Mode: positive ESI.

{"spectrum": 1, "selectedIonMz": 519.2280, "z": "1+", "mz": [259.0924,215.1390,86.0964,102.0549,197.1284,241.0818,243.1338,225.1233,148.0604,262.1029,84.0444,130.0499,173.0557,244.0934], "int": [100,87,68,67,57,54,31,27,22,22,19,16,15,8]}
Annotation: Peaks explained: 259.0924 C10H15N2O6+, 215.1390 C10H19N2O3+, 86.0964 C5H12N+. C21H35N4O11+; most likely C21H34N4O11 as [M+H]+. No structure assigned. tR 2.9 min. CE 30.
Possible structures for C21H34N4O11 [M+H]+ (probability): CC(C)CC(NC(=O)C(N)CCC(=O)O)C(=O)NC(CCC(=O)O)C(=O)NC(CCC(=O)O)C(=O)O (in silico): 0.15; not listed: 0.85

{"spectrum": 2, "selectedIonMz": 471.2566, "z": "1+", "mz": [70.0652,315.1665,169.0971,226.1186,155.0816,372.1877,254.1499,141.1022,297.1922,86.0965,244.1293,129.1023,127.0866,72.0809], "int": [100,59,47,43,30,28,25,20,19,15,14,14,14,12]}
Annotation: C20H35N6O7+; most likely C20H34N6O7 as [M+H]+. No structure assigned. Class: Polypeptides. tR 3.0 min. CE 30.

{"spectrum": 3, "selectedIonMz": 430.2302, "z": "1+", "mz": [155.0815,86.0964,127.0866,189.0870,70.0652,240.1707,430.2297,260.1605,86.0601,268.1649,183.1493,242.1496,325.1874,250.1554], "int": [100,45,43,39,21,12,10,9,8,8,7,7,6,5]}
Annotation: C18H32N5O7+; most likely C18H31N5O7 as [M+H]+. No structure assigned. tR 3.0 min. CE 30.
Possible structures for C18H31N5O7 [M+H]+ (probability): CC(C)CC(NC(=O)C1CCCN1C(=O)CN)C(=O)NCC(=O)NC(CO)C(=O)O: 0.20; CCC(C)C(NC(=O)C1CCCN1C(=O)CN)C(=O)NCC(=O)NC(CO)C(=O)O: 0.06; not listed: 0.74

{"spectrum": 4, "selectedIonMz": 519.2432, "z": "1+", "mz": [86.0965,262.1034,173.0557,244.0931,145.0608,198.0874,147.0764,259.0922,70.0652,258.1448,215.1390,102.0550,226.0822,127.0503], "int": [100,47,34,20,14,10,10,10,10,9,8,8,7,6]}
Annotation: C20H35N6O10+; most likely C20H34N6O10 as [M+H]+. No structure assigned. tR 3.0 min. CE 30.

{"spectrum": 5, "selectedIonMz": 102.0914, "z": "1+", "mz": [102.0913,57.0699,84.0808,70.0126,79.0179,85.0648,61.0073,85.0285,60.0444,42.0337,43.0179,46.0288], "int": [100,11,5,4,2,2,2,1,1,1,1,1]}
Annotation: The ion is C5H12NO+. Class: Fatty Acyls. tR 3.0 min. CE 30.

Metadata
Source: Lacticaseibacillus casei
Mass spectrometer: Thermo Orbitrap Exploris 120
Genotype: wild type
Treatment: hydrogen peroxide oxidative stress
Dose: 1.5 mM
Method: positive ion mode, reversed phase
Time: 2 hours
Medium: MRS
Material: bacterial cells
Study: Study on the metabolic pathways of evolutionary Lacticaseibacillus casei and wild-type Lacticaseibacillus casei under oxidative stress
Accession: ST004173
